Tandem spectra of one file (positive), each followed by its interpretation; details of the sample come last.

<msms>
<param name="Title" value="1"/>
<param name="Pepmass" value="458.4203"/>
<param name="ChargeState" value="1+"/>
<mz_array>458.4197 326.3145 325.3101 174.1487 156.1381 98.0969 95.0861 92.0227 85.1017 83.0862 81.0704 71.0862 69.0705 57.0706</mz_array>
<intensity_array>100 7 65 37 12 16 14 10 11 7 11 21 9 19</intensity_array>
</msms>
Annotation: Composition C27H56NO4+; not identified further. Elutes at 6.5 min.
Annotated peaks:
  57.0706 C4H9+
  69.0705 C5H9+
  71.0862 C5H11+
  81.0704 C6H9+
  83.0862 C6H11+
  85.1017 C6H13+
  95.0861 C7H11+
  98.0969 C6H12N+
  156.1381 C9H18NO+
  174.1487 C9H20NO2+
  325.3101 C21H41O2+
  458.4197 precursor

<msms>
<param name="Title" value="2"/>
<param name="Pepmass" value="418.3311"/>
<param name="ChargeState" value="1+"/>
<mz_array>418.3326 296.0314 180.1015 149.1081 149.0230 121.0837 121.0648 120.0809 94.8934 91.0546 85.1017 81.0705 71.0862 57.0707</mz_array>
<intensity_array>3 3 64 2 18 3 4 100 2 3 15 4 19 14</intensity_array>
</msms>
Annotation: Likely formula C26H43NO3 ([M+H]+, ion C26H44NO3+). Elutes at 6.5 min.
Annotated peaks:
  57.0707 C4H9+
  71.0862 C5H11+
  81.0705 C6H9+
  85.1017 C6H13+
  120.0809 C8H10N+
  121.0648 C8H9O+
  149.0230 C8H5O3+
  180.1015 C10H14NO2+
  418.3326 precursor
Candidates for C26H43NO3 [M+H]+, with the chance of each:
  methyl (2S)-2-(hexadecanoylamino)-3-phenylpropanoate, CCCCCCCCCCCCCCCC(=O)NC(Cc1ccccc1)C(=O)OC (in silico) 24%
  not listed 76%

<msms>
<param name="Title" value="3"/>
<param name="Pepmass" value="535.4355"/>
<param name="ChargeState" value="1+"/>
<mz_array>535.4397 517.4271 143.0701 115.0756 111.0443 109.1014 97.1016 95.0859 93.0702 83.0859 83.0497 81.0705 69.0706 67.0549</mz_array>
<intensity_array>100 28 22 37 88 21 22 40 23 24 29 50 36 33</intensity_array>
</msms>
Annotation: Level 4: C33H59O5+. Elutes at 6.7 min.
Annotated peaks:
  67.0549 C5H7+
  69.0706 C5H9+
  81.0705 C6H9+
  83.0497 C5H7O+
  83.0859 C6H11+
  93.0702 C7H9+
  95.0859 C7H11+
  97.1016 C7H13+
  109.1014 C8H13+
  111.0443 C6H7O2+
  115.0756 C6H11O2+
  143.0701 C7H11O3+
  517.4271 C33H57O4+ (loss of H2O)
  535.4397 precursor

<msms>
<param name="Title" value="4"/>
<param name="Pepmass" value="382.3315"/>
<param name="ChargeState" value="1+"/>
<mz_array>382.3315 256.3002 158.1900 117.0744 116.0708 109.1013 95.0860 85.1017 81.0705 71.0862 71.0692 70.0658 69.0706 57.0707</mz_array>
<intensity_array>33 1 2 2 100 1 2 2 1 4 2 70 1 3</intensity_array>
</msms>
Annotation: Likely formula C23H43NO3 ([M+H]+, ion C23H44NO3+). Elutes at 6.8 min.
Annotated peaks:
  70.0658 C4H8N+
  116.0708 C5H10NO2+
  382.3315 precursor
Candidates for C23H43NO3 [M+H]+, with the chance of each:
  N-Stearoyl proline, CCCCCCCCCCCCCCCCCC(=O)N1CCCC1C(=O)O 43%
  not listed 57%

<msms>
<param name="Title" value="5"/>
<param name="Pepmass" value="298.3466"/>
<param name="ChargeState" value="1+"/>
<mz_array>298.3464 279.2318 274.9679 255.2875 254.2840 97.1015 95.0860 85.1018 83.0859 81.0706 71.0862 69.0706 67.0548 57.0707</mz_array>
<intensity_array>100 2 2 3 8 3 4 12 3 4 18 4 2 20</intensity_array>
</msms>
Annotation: Composition C20H44N+; not identified further. Elutes at 6.8 min.
Annotated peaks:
  57.0707 C4H9+
  69.0706 C5H9+
  71.0862 C5H11+
  83.0859 C6H11+
  85.1018 C6H13+
  97.1015 C7H13+
  254.2840 C17H36N+ (loss of C3H8)
  298.3464 precursor

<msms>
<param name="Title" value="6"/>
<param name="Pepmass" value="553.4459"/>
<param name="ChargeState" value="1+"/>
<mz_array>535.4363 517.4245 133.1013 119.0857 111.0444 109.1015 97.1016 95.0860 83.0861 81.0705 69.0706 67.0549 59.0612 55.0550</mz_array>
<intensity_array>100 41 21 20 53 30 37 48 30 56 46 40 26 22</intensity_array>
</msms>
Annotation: C33H61O6+ fits the precursor and fragments; [M+H]+ of C33H60O6. Structure not assigned. Elutes at 6.9 min.
Annotated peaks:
  55.0550 C4H7+
  67.0549 C5H7+
  69.0706 C5H9+
  81.0705 C6H9+
  83.0861 C6H11+
  95.0860 C7H11+
  97.1016 C7H13+
  109.1015 C8H13+
  111.0444 C6H7O2+
  119.0857 C9H11+
  133.1013 C10H13+
  535.4363 C33H59O5+ (loss of H2O)

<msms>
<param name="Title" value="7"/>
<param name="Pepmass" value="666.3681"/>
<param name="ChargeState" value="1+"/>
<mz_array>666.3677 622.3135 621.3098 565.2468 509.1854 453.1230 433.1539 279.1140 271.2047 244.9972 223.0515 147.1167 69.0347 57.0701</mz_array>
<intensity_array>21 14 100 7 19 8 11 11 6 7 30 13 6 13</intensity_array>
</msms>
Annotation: Unknown. Elutes at 6.9 min.

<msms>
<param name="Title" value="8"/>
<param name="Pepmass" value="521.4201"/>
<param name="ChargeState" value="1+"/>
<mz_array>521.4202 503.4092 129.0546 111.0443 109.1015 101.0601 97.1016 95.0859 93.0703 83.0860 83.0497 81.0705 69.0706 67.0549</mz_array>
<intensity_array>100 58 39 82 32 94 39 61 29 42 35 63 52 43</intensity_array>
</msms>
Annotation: Ion formula probably C32H57O5+. Elutes at 6.9 min.
Annotated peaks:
  67.0549 C5H7+
  69.0706 C5H9+
  81.0705 C6H9+
  83.0497 C5H7O+
  83.0860 C6H11+
  93.0703 C7H9+
  95.0859 C7H11+
  97.1016 C7H13+
  101.0601 C5H9O2+
  109.1015 C8H13+
  111.0443 C6H7O2+
  129.0546 C6H9O3+
  521.4202 precursor

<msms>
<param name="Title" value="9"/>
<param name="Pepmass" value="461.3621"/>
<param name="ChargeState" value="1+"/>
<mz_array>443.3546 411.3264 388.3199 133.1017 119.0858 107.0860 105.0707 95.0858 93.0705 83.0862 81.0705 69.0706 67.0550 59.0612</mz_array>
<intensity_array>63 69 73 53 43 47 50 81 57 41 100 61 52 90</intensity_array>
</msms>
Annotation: Composition C29H49O4+; not identified further. Elutes at 7.0 min.
Annotated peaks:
  67.0550 C5H7+
  69.0706 C5H9+
  81.0705 C6H9+
  83.0862 C6H11+
  93.0705 C7H9+
  95.0858 C7H11+
  105.0707 C8H9+
  107.0860 C8H11+
  119.0858 C9H11+
  133.1017 C10H13+
  411.3264 C28H43O2+ (loss of CH6O2)
  443.3546 C29H47O3+ (loss of H2O)

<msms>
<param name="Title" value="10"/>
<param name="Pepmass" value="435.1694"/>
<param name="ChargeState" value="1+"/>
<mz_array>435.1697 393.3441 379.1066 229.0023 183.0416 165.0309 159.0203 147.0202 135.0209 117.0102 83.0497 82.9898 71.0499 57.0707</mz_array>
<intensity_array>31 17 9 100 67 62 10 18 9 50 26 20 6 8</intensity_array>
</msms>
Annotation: Likely formula C19H32O7P2 ([M+H]+, ion C19H33O7P2+). Elutes at 7.0 min.
Annotated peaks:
  57.0707 C4H9+
  71.0499 C4H7O+
  82.9898 H4O3P+
  83.0497 C5H7O+
  135.0209 C4H8O3P+
  147.0202 C5H8O3P+
  159.0203 C6H8O3P+
  165.0309 C5H10O4P+
  229.0023 C5H11O6P2+
  435.1697 precursor
Candidates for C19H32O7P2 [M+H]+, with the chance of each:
  CC(C)(C)c1ccc(OP2OCC(CO)(COP(O)O)CO2)c(C(C)(C)C)c1 (in silico) 20%
  not listed 80%

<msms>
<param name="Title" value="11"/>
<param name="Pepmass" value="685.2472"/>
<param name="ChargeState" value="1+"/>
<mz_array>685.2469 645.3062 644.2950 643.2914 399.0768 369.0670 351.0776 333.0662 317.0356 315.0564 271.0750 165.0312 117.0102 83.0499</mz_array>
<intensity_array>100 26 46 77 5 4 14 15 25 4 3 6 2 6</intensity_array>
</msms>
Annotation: Not annotated. Elutes at 7.1 min.

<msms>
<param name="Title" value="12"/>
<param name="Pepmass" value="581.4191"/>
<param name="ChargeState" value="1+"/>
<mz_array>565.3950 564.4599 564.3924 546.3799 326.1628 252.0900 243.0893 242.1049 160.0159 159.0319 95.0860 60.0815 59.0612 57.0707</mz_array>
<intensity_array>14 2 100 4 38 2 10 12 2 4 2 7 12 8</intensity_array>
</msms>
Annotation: Not annotated. Elutes at 7.1 min.

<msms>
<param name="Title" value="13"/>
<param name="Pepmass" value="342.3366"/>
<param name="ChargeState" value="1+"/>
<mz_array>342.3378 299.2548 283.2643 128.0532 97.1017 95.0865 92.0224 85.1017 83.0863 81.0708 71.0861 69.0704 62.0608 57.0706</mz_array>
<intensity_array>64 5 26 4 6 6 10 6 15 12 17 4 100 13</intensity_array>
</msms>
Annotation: Level 3: NAE 19:0 | C21H43NO2 | [M+H]+. Elutes at 7.1 min.
Annotated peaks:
  57.0706 C4H9+
  62.0608 C2H8NO+
  69.0704 C5H9+
  71.0861 C5H11+
  81.0708 C6H9+
  83.0863 C6H11+
  85.1017 C6H13+
  95.0865 C7H11+
  97.1017 C7H13+
  283.2643 C18H35O2+ (loss of C3H9N)
  342.3378 precursor

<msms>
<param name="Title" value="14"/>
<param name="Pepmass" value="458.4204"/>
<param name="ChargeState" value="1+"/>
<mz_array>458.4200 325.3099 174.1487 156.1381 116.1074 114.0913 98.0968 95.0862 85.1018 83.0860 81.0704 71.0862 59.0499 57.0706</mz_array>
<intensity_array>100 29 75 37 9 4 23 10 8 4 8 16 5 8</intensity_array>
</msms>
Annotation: Composition C27H56NO4+; not identified further. Likely class: Fatty Acyls. Elutes at 7.3 min.
Annotated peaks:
  57.0706 C4H9+
  59.0499 C3H7O+
  71.0862 C5H11+
  81.0704 C6H9+
  83.0860 C6H11+
  85.1018 C6H13+
  95.0862 C7H11+
  98.0968 C6H12N+
  114.0913 C6H12NO+
  116.1074 C6H14NO+
  156.1381 C9H18NO+
  174.1487 C9H20NO2+
  458.4200 precursor

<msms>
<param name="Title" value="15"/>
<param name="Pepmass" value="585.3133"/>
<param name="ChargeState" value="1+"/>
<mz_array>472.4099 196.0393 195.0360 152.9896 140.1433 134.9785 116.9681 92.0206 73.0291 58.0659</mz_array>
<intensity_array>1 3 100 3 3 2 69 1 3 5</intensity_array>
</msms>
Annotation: No annotation. Elutes at 7.3 min.

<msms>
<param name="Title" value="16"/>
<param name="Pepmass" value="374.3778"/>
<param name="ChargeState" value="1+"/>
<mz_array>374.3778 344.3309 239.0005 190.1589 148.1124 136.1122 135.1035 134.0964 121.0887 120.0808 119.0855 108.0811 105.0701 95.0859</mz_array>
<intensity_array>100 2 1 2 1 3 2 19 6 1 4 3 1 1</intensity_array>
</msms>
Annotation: Composition C26H48N+; not identified further. Elutes at 7.3 min.
Annotated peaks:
  108.0811 C7H10N+
  119.0855 C9H11+
  121.0887 C8H11N+•
  134.0964 C9H12N+
  136.1122 C9H14N+
  148.1124 C10H14N+
  190.1589 C13H20N+
  374.3778 precursor

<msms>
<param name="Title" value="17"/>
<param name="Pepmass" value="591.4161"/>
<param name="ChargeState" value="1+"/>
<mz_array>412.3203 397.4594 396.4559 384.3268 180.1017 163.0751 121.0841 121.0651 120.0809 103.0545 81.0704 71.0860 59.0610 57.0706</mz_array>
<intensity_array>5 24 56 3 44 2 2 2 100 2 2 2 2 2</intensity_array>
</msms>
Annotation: Likely formula C37H54N2O4 ([M+H]+, ion C37H55N2O4+). Elutes at 7.3 min.
Annotated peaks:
  120.0809 C8H10N+
  180.1017 C10H14NO2+
Candidates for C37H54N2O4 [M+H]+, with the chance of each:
  CCCCCCCCC=CCCCCCCCC(=O)NC(Cc1ccccc1)C(=O)NC(Cc1ccccc1)C(=O)OC (in silico) 17%
  not listed 83%

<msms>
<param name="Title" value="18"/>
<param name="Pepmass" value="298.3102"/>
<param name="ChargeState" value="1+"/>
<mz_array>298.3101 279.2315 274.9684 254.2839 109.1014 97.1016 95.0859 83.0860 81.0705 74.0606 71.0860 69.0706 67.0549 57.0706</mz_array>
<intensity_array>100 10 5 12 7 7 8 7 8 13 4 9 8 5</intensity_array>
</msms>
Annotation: Composition C19H40NO+; not identified further. Elutes at 7.4 min.
Annotated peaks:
  57.0706 C4H9+
  67.0549 C5H7+
  69.0706 C5H9+
  71.0860 C5H11+
  74.0606 C3H8NO+
  81.0705 C6H9+
  83.0860 C6H11+
  95.0859 C7H11+
  97.1016 C7H13+
  109.1014 C8H13+
  298.3101 precursor

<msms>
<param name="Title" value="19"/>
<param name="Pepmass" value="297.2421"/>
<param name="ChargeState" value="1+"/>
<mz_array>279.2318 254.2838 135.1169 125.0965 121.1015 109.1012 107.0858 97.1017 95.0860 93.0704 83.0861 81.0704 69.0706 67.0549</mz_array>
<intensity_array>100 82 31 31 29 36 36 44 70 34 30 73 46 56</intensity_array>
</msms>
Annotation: Composition C18H33O3+; not identified further. Elutes at 7.4 min.
Annotated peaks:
  67.0549 C5H7+
  69.0706 C5H9+
  81.0704 C6H9+
  83.0861 C6H11+
  93.0704 C7H9+
  95.0860 C7H11+
  97.1017 C7H13+
  107.0858 C8H11+
  109.1012 C8H13+
  121.1015 C9H13+
  125.0965 C8H13O+
  135.1169 C10H15+
  279.2318 C18H31O2+ (loss of H2O)

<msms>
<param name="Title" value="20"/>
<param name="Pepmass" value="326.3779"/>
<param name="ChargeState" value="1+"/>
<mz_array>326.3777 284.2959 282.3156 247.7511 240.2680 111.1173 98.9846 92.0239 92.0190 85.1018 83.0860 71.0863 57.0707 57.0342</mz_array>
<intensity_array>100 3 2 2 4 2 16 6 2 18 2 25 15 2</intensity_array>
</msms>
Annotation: Composition C22H48N+; not identified further. Likely class: Organonitrogen compounds. Elutes at 7.6 min.
Annotated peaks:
  57.0707 C4H9+
  71.0863 C5H11+
  83.0860 C6H11+
  85.1018 C6H13+
  111.1173 C8H15+
  282.3156 C19H40N+ (loss of C3H8)
  326.3777 precursor

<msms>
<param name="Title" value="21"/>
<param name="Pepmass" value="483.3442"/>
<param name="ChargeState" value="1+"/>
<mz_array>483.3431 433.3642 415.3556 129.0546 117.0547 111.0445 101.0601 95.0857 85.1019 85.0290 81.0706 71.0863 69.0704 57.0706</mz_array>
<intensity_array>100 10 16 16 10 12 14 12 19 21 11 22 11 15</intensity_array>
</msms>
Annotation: Composition C29H48NaO4+; not identified further. This ion alone may not settle the call. Elutes at 7.6 min.
Annotated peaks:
  57.0706 C4H9+
  69.0704 C5H9+
  71.0863 C5H11+
  81.0706 C6H9+
  85.0290 C4H5O2+
  85.1019 C6H13+
  95.0857 C7H11+
  101.0601 C5H9O2+
  111.0445 C6H7O2+
  117.0547 C5H9O3+
  129.0546 C6H9O3+
  483.3431 precursor

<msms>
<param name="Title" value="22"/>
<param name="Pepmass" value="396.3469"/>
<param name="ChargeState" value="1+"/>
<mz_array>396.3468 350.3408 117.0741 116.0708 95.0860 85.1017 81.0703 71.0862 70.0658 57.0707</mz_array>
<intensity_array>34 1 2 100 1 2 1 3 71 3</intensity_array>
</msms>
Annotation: Likely formula C24H45NO3 ([M+H]+, ion C24H46NO3+). Elutes at 7.6 min.
Annotated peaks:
  70.0658 C4H8N+
  116.0708 C5H10NO2+
  396.3468 precursor
Candidates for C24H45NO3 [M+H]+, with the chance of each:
  1-nonadecanoylpyrrolidine-2-carboxylic acid, CCCCCCCCCCCCCCCCCCC(=O)N1CCCC1C(=O)O (in silico) 21%
  not listed 79%

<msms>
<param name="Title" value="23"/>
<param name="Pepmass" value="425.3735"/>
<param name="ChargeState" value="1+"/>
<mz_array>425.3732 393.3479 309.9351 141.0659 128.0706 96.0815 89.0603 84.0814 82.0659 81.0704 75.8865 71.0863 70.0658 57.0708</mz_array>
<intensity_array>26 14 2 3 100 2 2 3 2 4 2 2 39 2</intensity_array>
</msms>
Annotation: Likely formula C25H48N2O3 ([M+H]+, ion C25H49N2O3+). Elutes at 7.9 min.
Annotated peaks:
  70.0658 C4H8N+
  128.0706 C6H10NO2+
  393.3479 C24H45N2O2+ (loss of CH4O)
  425.3732 precursor
Candidates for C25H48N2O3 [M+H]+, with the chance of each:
  CCCCCCCCCCCCCCCCCCNC(=O)C1CCCN1C(=O)OC (in silico) 16%
  not listed 84%

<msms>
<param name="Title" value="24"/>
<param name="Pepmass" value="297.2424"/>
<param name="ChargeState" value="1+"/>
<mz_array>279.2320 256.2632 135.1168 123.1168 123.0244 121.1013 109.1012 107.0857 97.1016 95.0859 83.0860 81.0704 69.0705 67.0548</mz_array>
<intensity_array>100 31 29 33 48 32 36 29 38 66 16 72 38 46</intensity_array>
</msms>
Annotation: Composition C18H33O3+; not identified further. Elutes at 7.9 min.
Annotated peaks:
  67.0548 C5H7+
  69.0705 C5H9+
  81.0704 C6H9+
  83.0860 C6H11+
  95.0859 C7H11+
  97.1016 C7H13+
  107.0857 C8H11+
  109.1012 C8H13+
  121.1013 C9H13+
  123.1168 C9H15+
  135.1168 C10H15+
  279.2320 C18H31O2+ (loss of H2O)

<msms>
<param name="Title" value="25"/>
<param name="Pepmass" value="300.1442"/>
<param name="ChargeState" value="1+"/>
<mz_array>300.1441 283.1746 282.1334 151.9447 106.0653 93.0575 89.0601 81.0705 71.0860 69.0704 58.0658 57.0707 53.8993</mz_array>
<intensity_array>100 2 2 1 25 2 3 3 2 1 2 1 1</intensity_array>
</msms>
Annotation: C14H22NO6+ fits the precursor and fragments; [M+H]+ of C14H21NO6. Structure not assigned. Elutes at 7.9 min.
Annotated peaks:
  57.0707 C4H9+
  58.0658 C3H8N+
  69.0704 C5H9+
  71.0860 C5H11+
  81.0705 C6H9+
  89.0601 C4H9O2+
  106.0653 C7H8N+
  300.1441 precursor

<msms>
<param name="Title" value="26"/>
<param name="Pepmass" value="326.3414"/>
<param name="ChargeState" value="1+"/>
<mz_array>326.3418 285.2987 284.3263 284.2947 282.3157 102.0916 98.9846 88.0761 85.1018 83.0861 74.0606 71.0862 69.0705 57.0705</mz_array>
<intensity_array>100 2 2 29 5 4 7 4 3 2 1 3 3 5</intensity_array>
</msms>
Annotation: Likely formula C21H43NO ([M+H]+, ion C21H44NO+). Elutes at 8.0 min.
Annotated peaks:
  57.0705 C4H9+
  69.0705 C5H9+
  71.0862 C5H11+
  74.0606 C3H8NO+
  83.0861 C6H11+
  85.1018 C6H13+
  88.0761 C4H10NO+
  102.0916 C5H12NO+
  282.3157 C19H40N+ (loss of C2H4O)
  284.2947 C18H38NO+ (loss of C3H6)
  326.3418 precursor
Candidates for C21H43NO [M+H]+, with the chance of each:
  N-propan-2-yloctadecanamide, CCCCCCCCCCCCCCCCCC(=O)NC(C)C 44%
  16-methyl-N-propan-2-ylheptadecanamide, CC(C)CCCCCCCCCCCCCCC(=O)NC(C)C 3%
  not listed 53%

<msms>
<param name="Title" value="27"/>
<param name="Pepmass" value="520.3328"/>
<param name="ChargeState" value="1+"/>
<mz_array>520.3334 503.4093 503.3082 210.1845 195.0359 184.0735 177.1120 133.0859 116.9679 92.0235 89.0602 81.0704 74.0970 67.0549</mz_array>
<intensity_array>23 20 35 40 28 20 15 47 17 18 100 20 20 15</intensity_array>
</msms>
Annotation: Composition C22H50NO12+; not identified further. Elutes at 8.1 min.
Annotated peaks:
  67.0549 C5H7+
  81.0704 C6H9+
  89.0602 C4H9O2+
  133.0859 C6H13O3+
  177.1120 C8H17O4+
  184.0735 C9H12O4+•
  503.3082 C22H47O12+ (loss of NH3)
  520.3334 precursor

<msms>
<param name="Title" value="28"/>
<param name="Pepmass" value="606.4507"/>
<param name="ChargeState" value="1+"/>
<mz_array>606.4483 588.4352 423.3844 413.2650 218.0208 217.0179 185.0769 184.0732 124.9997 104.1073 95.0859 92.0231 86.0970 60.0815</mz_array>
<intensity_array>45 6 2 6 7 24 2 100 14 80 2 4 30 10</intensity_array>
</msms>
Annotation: Fragments are those of a lysophosphatidylcholine. Mass fits LPC 24:1, C32H64NO7P, as [M+H]+. Elutes at 8.2 min.
Annotated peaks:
  60.0815 C3H10N+
  86.0970 C5H12N+
  104.1073 C5H14NO+
  124.9997 C2H6O4P+
  184.0732 C5H15NO4P+
  606.4483 precursor

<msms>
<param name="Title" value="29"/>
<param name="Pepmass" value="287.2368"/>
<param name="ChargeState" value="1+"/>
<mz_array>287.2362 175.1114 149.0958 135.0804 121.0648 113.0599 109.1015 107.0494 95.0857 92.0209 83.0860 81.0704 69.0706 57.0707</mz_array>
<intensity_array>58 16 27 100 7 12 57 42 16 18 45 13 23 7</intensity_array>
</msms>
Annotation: Composition C20H31O+; not identified further. Elutes at 8.2 min.
Annotated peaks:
  57.0707 C4H9+
  69.0706 C5H9+
  81.0704 C6H9+
  83.0860 C6H11+
  95.0857 C7H11+
  107.0494 C7H7O+
  109.1015 C8H13+
  121.0648 C8H9O+
  135.0804 C9H11O+
  149.0958 C10H13O+
  175.1114 C12H15O+
  287.2362 precursor

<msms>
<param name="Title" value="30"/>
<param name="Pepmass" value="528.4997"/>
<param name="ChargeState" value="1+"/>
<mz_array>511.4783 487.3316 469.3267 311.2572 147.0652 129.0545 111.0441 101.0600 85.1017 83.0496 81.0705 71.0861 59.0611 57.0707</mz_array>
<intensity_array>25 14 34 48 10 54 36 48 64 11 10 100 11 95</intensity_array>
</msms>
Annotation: Likely formula C32H62O4 ([M+NH4]+, ion C32H66NO4+). Elutes at 8.2 min.
Annotated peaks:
  57.0707 C4H9+
  71.0861 C5H11+
  81.0705 C6H9+
  83.0496 C5H7O+
  85.1017 C6H13+
  101.0600 C5H9O2+
  111.0441 C6H7O2+
  129.0545 C6H9O3+
  147.0652 C6H11O4+
Candidates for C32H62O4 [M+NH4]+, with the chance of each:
  bis(11-methyldodecyl) hexanedioate, CC(C)CCCCCCCCCCOC(=O)CCCCC(=O)OCCCCCCCCCCC(C)C 23%
  ditridecyl hexanedioate, CCCCCCCCCCCCCOC(=O)CCCCC(=O)OCCCCCCCCCCCCC 6%
  bis(3-butylnonyl) hexanedioate, CCCCCCC(CCCC)CCOC(=O)CCCCC(=O)OCCC(CCCC)CCCCCC 5%
  not listed 66%

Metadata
Organism or sample type: Homo sapiens
Mass spectrometer: Q-Exactive MS
Study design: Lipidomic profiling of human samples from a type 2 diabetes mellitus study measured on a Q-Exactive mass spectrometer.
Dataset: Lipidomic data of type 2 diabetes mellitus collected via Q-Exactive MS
